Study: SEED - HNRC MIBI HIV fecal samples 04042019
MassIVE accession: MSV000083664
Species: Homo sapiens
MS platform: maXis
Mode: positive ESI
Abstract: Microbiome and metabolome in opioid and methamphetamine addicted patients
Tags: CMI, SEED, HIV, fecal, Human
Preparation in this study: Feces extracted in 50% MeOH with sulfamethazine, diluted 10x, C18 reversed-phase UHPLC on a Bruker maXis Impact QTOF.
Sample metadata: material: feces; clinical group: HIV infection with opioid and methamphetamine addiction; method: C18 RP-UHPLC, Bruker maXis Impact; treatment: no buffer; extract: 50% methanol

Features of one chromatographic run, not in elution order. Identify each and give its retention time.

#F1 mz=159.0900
strong (>30%): 115.0526 [C9H7+ (CH4N2 lost)] 117.0557 [C8H7N+•] 130.0641 [C9H8N+ (CH3N lost)] 132.0779
medium (5-30%): 89.0350 103.0526 [C8H7+ (C2H4N2 lost)] 105.0676 116.0489 [C8H6N+ (C2H5N lost)] 131.0678 140.0441 142.0624 143.0674 159.0906 [precursor]
-> Ion C10H11N2+, likely [M+H]+ of C10H10N2; structure open. Class: Indoles and derivatives. RT 0.8 min.
Ranked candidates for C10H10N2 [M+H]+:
1,2,3,4-tetrahydropyrrolo[2,3-b]indole, c1ccc2c3c([nH]c2c1)NCC3: 39%
3-(aziridin-2-yl)-1H-indole, c1ccc2c(C3CN3)c[nH]c2c1: 10%
2-(1H-indol-3-yl)ethanimine, N=CCc1c[nH]c2ccccc12: 6%
something else: 45%

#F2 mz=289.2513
strong (>30%): 81.0681 [C6H9+] 93.0678 95.0836 [C7H11+] 105.0685 [C8H9+] 107.0835 [C8H11+] 109.0991 [C8H13+] 119.0836 [C9H11+] 121.0990 [C9H13+] 123.1146 [C9H15+] 133.0994 [C10H13+] 135.1151 [C10H15+] 147.1140 149.1306 [C11H17+] 161.1302 [C12H17+]
-> The ion is C20H33O+. RT 6.5 min.

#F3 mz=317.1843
strong (>30%): 257.1633 [C16H21N2O+ (C2H4O2 lost)]
medium (5-30%): 138.0887 162.0900 [C10H12NO+] 180.1016 194.1186 227.1196 228.1232 [C14H16N2O+•] 229.1313 [C14H17N2O+ (C4H8O2 lost)] 230.1354 242.1413 244.1537 [C15H20N2O+•] 258.1677 288.1444 317.1833 [precursor]
-> Ion C18H25N2O3+, likely [M+H]+ of C18H24N2O3; structure open. RT 5.0 min.

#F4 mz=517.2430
strong (>30%): 95.0473 [C6H7O+] 159.0786 [C11H11O+] 171.0789 [C12H11O+] 173.0949 [C12H13O+] 185.0942 [C13H13O+] 199.1100 [C14H15O+] 223.1095 [C16H15O+] 237.1257 [C17H17O+] 245.1158 [C15H17O3+] 283.1324 333.1842 351.1938 [C23H27O3+] 361.1768 379.1897
-> Ion C28H37O9+, likely [M+H]+ of C28H36O9; structure open. RT 4.8 min.

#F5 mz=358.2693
strong (>30%): 86.0950 [C5H12N+] 199.1783 [C11H23N2O+]
medium (5-30%): 89.0597 98.0941 120.0796 [C8H10N+] 126.0893 [C7H12NO+] 170.0576 [C11H8NO+] 180.0994 [C10H14NO2+] 206.1150 233.0666 235.1380 245.1858 277.0905
weak (<5%): 136.0743 [C8H10NO+]
-> Ion C18H36N3O4+, likely [M+H]+ of C18H35N3O4; structure open. RT 3.5 min.

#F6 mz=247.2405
strong (>30%): 79.0522 81.0686 [C6H9+] 93.0673 95.0839 [C7H11+] 107.0833 121.0992 [C9H13+] 135.1156 [C10H15+] 149.1307 [C11H17+ (C7H14 lost)]
medium (5-30%): 67.0537 [C5H7+] 91.0531 [C7H7+] 109.0991 [C8H13+] 163.1482 177.1629 [C13H21+ (C5H10 lost)] 247.2425
-> The ion is C18H31+. RT 7.0 min.
Ranked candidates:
octadeca-7,9,12-trien-6-ol, CCCCCC=CCC=CC=CC(O)CCCCC as [M+H-H2O]+: 13%
octadeca-9,12,15-trien-8-ol, CCC=CCC=CCC=CC(O)CCCCCCC as [M+H-H2O]+: 5%
octadeca-3,6,9,12-tetraene, CCC=CCC=CCC=CCC=CCCCCC as [M+H]+: 3%
something else: 79%

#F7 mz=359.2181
strong (>30%): 359.2180 [precursor]
medium (5-30%): 81.0694 [C6H9+] 93.0686 [C7H9+] 95.0839 [C7H11+] 107.0840 [C8H11+] 109.0989 119.0836 [C9H11+] 133.0981 135.1155 [C10H15+] 147.1146 [C11H15+] 161.1295 241.1209 287.1262 357.2790
-> Ion C20H32NaO4+, likely [M+Na]+ of C20H32O4; structure open. RT 5.1 min.
Ranked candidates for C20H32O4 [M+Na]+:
CC12CCC(O)CC1CCC1C2CC(O)C2(C)C(C(=O)O)CCC12: 6%
CC1(C(=O)O)CCCC2(C)C3CCC4CC3(CCC12)CC4(O)CO: 6%
something else: 88%

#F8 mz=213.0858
strong (>30%): 70.0649 [C4H8N+] 116.0684 [C5H10NO2+ (C4H3NO2 lost)] 125.0694 [C6H9N2O+ (C3H4O3 lost)]
medium (5-30%): 72.0791 [C4H10N+] 84.0434 [C4H6NO+] 84.0748 84.9583 120.0791 [C8H10N+ (CH3NO4 lost)] 126.0684 142.0959 144.0984 152.0701 [C8H10NO2+ (CH3NO2 lost)] 175.0856 195.0748 [C9H11N2O3+ (H2O lost)]
-> The ion is C9H13N2O4+. RT 0.4 min.

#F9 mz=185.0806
strong (>30%): 144.0538 [C8H6N3+ (C2H3N lost)] 185.0802 [precursor]
medium (5-30%): 89.0366 [C7H5+ (C3H4N4 lost)] 90.0321 [C6H4N+ (C4H5N3 lost)] 117.0430 [C7H5N2+ (C3H4N2 lost)] 129.0427 [C8H5N2+ (C2H4N2 lost)] 145.0602
weak (<5%): 102.0320 [C7H4N+ (C3H5N3 lost)] 116.0475 [C8H6N+ (C2H3N3 lost)] 118.0480 130.0394 [C7H4N3+ (C3H5N lost)] 135.0540 155.0576 156.0669
-> The ion is C10H9N4+. Class: Diazanaphthalenes. RT 3.1 min.

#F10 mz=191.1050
strong (>30%): 117.0681 [C9H9+ (C3H6O2 lost)]
medium (5-30%): 91.0527 [C7H7+] 105.0683 [C8H9+ (C4H6O2 lost)] 107.0474 [C7H7O+ (C5H8O lost)] 115.0524 [C9H7+ (C3H8O2 lost)] 116.0589 118.0736 130.0758 145.0991 [C11H13+ (CH2O2 lost)]
weak (<5%): 103.0527 119.0813 128.0602 129.0683 143.0843
-> The ion is C12H15O2+. RT 4.0 min.

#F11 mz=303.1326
strong (>30%): 180.1001 [C10H14NO2+]
medium (5-30%): 120.0798 [C8H10N+] 121.0830 138.0892 [C8H12NO+] 162.0890 [C10H12NO+] 181.1030 191.1020 228.0944 257.1258 [C15H17N2O2+ (CH2O2 lost)] 258.1096 [C15H16NO3+ (CH3NO lost)]
weak (<5%): 229.1290 230.1184 243.1110 [C14H15N2O2+ (C2H4O2 lost)] 285.1262
-> The ion is C16H19N2O4+. RT 3.5 min.

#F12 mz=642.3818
strong (>30%): 187.1057 [C8H15N2O3+] 214.1530 [C10H20N3O2+] 242.1486 325.1859 343.1967 438.2694 456.2810 [C26H38N3O4+]
medium (5-30%): 196.1427 [C10H18N3O+] 197.1263 [C10H17N2O2+] 225.1214 [C11H17N2O3+] 307.1739 308.1602 326.1768 439.2711
-> Ion C29H52N7O9+, likely [M+H]+ of C29H51N7O9; structure open. RT 3.3 min.

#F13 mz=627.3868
strong (>30%): 229.1534 [C11H21N2O3+] 272.1747 300.1696 468.2496
medium (5-30%): 180.1000 [C10H14NO2+] 230.1575 255.1487 273.1774 301.1629 328.2215 344.1732 [C22H22N3O+] 399.2392 469.2512 593.3314
-> Ion C33H51N6O6+, likely [M+H]+ of C33H50N6O6; structure open. Class: Polypeptides. RT 4.2 min.

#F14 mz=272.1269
strong (>30%): 199.0978 [C13H13NO+•] 212.1053 [C14H14NO+ (C2H4O2 lost)] 257.1034 [C15H15NO3+•] 272.1268 [precursor]
medium (5-30%): 194.0951 [C14H12N+ (C2H6O3 lost)] 196.1111 [C14H14N+ (C2H4O3 lost)] 197.0811 198.0892 [C13H12NO+ (C3H6O2 lost)] 200.1027 211.0971 [C14H13NO+•] 213.1119 [C14H15NO+•] 226.1210 [C15H16NO+ (CH2O2 lost)] 254.1154 [C16H16NO2+ (H2O lost)] 258.1065
-> Ion C16H18NO3+, likely [M+H]+ of C16H17NO3; structure open. RT 4.4 min.

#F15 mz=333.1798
strong (>30%): 243.1476 [C15H19N2O+ (C3H6O3 lost)] 245.1266 [C14H17N2O2+ (C4H8O2 lost)] 257.1629 [C16H21N2O+ (C2H4O3 lost)] 302.1604 [C17H22N2O3+•]
medium (5-30%): 213.1007 [C13H13N2O+] 227.1165 [C14H15N2O+] 228.1230 [C14H16N2O+•] 241.1316 [C15H17N2O+ (C3H8O3 lost)] 246.1299 258.1667 260.1500 [C15H20N2O2+•] 287.1373 [C16H19N2O3+ (C2H6O lost)] 301.1532 [C17H21N2O3+ (CH4O lost)] 333.1801 [precursor]
-> Ion C18H25N2O4+, likely [M+H]+ of C18H24N2O4; structure open. RT 4.1 min.
